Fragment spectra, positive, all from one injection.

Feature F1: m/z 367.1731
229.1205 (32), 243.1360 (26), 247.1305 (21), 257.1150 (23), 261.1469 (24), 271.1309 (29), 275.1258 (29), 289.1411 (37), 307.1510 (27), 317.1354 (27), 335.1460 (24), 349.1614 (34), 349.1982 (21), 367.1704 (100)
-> Ion C19H27O7+, likely [M+H]+ of C19H26O7; structure open. Elutes at 6.7 min.

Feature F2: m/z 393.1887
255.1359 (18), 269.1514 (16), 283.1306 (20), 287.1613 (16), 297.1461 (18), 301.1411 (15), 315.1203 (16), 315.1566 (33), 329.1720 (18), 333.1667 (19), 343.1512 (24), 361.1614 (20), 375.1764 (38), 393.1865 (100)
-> Ion C21H29O7+, likely [M+H]+ of C21H28O7; structure open. Elutes at 6.7 min.

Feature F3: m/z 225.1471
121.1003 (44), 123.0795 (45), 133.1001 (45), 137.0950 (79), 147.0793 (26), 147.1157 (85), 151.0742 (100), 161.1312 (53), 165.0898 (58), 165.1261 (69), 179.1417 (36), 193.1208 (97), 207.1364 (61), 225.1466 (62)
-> The ion is C13H21O3+. Elutes at 6.7 min.

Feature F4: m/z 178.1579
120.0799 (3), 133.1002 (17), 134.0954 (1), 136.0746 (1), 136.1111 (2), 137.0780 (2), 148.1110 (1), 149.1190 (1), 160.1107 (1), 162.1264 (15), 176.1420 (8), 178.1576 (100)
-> Ion C12H20N+, likely [M+H]+ of C12H19N; structure open. Class: Benzene and substituted derivatives. Elutes at 6.7 min.
Possible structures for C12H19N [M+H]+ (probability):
2,6-Diisopropylaniline, CC(C)c1cccc(C(C)C)c1N (31%)
something else (69%)

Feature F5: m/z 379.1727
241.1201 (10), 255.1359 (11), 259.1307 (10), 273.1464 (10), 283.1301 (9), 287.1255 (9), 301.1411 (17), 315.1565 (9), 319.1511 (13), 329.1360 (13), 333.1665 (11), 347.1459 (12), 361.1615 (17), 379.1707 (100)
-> Ion C20H27O7+, likely [M+H]+ of C20H26O7; structure open. Elutes at 6.7 min.

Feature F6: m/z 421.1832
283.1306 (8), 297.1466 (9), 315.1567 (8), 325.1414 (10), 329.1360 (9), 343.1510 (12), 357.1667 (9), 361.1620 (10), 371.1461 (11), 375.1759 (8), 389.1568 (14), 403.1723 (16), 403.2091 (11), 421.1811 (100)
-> Ion C22H29O8+, likely [M+H]+ of C22H28O8; structure open. Elutes at 6.7 min.

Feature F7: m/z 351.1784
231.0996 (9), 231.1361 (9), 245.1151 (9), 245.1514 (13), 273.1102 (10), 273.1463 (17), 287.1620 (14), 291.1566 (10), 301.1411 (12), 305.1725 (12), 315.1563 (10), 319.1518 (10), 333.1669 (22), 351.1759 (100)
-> Ion C19H27O6+, likely [M+H]+ of C19H26O6; structure open. Elutes at 6.7 min.

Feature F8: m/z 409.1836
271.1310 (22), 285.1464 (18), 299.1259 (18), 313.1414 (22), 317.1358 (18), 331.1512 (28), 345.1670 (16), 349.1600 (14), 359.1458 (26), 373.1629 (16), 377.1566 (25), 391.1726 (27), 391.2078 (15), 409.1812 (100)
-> Ion C21H29O8+, likely [M+H]+ of C21H28O8; structure open. Elutes at 6.8 min.

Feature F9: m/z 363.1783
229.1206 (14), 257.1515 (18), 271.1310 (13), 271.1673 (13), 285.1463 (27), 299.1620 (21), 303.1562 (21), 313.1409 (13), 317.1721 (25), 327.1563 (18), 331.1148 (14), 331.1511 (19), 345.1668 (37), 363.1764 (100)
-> The ion is C20H27O6+. Elutes at 6.8 min.

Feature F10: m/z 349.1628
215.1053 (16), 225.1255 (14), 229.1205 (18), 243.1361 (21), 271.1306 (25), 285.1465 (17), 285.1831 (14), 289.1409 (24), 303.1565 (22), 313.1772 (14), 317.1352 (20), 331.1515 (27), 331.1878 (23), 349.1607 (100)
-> The ion is C19H25O6+. Elutes at 6.8 min.

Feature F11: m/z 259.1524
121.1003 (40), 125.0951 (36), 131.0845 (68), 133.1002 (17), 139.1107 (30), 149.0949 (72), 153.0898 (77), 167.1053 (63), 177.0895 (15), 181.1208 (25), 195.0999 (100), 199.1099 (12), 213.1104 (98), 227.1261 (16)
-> Ion C13H23O5+, likely [M+H]+ of C13H22O5; structure open. Elutes at 6.8 min.

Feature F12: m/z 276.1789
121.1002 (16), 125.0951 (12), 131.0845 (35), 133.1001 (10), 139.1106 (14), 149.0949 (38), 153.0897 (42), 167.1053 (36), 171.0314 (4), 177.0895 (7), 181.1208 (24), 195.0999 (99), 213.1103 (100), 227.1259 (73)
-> Ion C13H26NO5+, likely [M+NH4]+ of C13H22O5; structure open. Elutes at 6.8 min.
Possible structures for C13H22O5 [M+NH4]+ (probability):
dimethyl 4-oxoundecanedioate, COC(=O)CCCCCCC(=O)CCC(=O)OC (43%)
dimethyl 6-oxoundecanedioate, COC(=O)CCCCC(=O)CCCCC(=O)OC (9%)
dimethyl 5-oxoundecanedioate, COC(=O)CCCCCC(=O)CCCC(=O)OC (6%)
dimethyl 2-(4-oxobutyl)heptanedioate, COC(=O)CCCCC(CCCC=O)C(=O)OC (6%)
something else (36%)

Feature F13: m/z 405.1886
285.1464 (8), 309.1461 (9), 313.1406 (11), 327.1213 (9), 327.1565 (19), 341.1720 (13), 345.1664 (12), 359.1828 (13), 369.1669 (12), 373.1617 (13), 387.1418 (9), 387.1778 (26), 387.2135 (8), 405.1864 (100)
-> Ion C22H29O7+, likely [M+H]+ of C22H28O7; structure open. Class: Prenol lipids. Elutes at 6.8 min.

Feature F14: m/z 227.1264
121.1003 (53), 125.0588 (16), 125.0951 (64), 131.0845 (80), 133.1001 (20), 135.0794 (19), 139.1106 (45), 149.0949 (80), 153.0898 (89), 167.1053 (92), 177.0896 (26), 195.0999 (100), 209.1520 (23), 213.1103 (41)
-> The ion is C12H19O4+. Elutes at 6.8 min.

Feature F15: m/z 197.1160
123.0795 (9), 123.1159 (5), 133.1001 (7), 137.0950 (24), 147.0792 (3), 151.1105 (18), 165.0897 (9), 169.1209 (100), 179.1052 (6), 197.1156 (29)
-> The ion is C11H17O3+. Elutes at 6.8 min.

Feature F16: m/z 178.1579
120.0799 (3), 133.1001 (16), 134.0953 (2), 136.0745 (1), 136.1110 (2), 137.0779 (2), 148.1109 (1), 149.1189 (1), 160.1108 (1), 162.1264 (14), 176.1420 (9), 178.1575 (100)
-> Ion C12H20N+, likely [M+H]+ of C12H19N; structure open. Class: Benzene and substituted derivatives. Elutes at 6.8 min.
Possible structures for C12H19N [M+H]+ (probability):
2,6-Diisopropylaniline, CC(C)c1cccc(C(C)C)c1N (31%)
something else (69%)

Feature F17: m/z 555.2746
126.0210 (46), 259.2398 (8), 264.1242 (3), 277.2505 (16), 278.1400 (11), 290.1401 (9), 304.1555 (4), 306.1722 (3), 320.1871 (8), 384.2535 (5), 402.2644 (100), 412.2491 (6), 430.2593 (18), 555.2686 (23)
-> Not annotated. Elutes at 6.8 min.

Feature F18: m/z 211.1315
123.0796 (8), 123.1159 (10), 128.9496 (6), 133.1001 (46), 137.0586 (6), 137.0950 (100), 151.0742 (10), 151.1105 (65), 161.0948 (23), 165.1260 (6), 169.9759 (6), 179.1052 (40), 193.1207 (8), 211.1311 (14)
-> Ion C12H19O3+, likely [M+H]+ of C12H18O3; structure open. Elutes at 6.9 min.

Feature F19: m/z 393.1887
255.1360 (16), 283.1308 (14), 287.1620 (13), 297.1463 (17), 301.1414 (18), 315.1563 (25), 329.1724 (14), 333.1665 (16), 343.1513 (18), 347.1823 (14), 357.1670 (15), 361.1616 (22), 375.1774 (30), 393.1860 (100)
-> Ion C21H29O7+, likely [M+H]+ of C21H28O7; structure open. Elutes at 6.9 min.

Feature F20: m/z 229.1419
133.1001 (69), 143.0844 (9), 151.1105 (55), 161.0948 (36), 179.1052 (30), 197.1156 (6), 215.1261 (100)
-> Ion C12H21O4+, likely [M+H]+ of C12H20O4; structure open. Elutes at 6.9 min.

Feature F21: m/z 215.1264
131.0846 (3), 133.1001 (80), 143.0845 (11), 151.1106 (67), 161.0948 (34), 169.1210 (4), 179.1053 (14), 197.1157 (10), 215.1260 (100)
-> The ion is C11H19O4+. Elutes at 6.9 min.

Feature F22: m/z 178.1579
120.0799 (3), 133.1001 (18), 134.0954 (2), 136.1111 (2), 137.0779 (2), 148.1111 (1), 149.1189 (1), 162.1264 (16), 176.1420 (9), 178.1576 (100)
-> Ion C12H20N+, likely [M+H]+ of C12H19N; structure open. Class: Benzene and substituted derivatives. Elutes at 6.9 min.
Possible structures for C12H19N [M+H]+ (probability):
2,6-Diisopropylaniline, CC(C)c1cccc(C(C)C)c1N (31%)
something else (69%)

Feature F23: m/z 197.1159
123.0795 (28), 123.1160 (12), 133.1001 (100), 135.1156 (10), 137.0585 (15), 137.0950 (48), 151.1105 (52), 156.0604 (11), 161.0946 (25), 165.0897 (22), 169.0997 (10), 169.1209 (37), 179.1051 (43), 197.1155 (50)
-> The ion is C11H17O3+. Elutes at 6.9 min.
Possible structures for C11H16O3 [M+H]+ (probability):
Loliolide, CC1(C)CC(O)CC2(C)OC(=O)C=C12 (8%)
3-hept-6-enyloxolane-2,5-dione, C=CCCCCCC1CC(=O)OC1=O (5%)
2-Hexyl-3-methylmaleic Anhydride, CCCCCCC1=C(C)C(=O)OC1=O (4%)
something else (83%)

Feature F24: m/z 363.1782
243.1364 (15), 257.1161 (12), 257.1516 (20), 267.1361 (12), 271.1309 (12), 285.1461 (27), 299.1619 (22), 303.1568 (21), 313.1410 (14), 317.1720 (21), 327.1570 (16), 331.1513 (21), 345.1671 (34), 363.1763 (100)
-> The ion is C20H27O6+. Elutes at 6.9 min.

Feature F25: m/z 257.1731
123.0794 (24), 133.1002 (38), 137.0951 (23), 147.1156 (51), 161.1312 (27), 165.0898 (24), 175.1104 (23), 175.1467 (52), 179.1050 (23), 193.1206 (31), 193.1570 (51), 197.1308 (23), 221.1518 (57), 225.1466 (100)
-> Ion C14H25O4+, likely [M+H]+ of C14H24O4; structure open. Elutes at 7.0 min.

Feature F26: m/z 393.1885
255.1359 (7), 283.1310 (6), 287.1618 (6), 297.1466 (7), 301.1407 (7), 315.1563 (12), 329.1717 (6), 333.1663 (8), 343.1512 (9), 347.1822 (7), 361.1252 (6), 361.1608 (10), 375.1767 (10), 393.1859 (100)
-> Ion C21H29O7+, likely [M+H]+ of C21H28O7; structure open. Elutes at 7.0 min.

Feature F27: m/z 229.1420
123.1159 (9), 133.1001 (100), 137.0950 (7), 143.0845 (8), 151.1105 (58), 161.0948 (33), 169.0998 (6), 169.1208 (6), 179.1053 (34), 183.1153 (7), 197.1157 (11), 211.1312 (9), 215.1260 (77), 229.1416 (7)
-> Ion C12H21O4+, likely [M+H]+ of C12H20O4; structure open. Elutes at 7.0 min.

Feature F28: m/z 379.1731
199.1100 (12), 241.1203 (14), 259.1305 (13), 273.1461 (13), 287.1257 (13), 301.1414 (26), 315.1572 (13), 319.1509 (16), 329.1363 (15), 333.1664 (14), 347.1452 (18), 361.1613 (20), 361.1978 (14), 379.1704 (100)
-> Ion C20H27O7+, likely [M+H]+ of C20H26O7; structure open. Elutes at 7.0 min.

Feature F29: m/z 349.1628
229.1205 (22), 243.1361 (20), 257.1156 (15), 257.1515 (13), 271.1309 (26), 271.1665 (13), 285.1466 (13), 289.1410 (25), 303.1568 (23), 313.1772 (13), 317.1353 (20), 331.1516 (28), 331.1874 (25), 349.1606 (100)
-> The ion is C19H25O6+. Elutes at 7.0 min.

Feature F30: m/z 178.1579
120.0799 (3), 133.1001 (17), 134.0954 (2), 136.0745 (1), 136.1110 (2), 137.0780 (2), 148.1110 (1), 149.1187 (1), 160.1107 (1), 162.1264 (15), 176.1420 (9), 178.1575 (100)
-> Ion C12H20N+, likely [M+H]+ of C12H19N; structure open. Class: Benzene and substituted derivatives. Elutes at 7.0 min.
Possible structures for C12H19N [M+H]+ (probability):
2,6-Diisopropylaniline, CC(C)c1cccc(C(C)C)c1N (31%)
something else (69%)

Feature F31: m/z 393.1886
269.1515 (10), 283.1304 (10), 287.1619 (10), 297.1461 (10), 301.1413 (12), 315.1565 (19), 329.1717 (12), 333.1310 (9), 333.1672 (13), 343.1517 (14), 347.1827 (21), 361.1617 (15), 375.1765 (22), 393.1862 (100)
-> Ion C21H29O7+, likely [M+H]+ of C21H28O7; structure open. Elutes at 7.1 min.

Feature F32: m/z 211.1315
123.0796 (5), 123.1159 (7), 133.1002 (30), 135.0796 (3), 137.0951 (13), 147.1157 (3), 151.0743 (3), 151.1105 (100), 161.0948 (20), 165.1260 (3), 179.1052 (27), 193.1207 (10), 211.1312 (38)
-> The ion is C12H19O3+. Elutes at 7.1 min.

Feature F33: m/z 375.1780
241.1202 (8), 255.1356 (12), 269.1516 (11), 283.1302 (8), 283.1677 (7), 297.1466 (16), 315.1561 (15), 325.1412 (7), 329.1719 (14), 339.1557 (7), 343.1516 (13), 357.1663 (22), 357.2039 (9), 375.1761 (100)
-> The ion is C21H27O6+. Elutes at 7.1 min.

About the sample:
Listed for the study as a whole: Synechococcus, environmental samples
Mass spectrometer: Orbitrap Fusion
Preparation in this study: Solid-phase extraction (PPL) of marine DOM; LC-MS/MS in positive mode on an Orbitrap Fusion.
Sample metadata: method: positive mode MS2, Orbitrap Fusion; material: marine DOM (PPL extract)
Dataset: DOM Interlab-LCMS 2021 - lab20
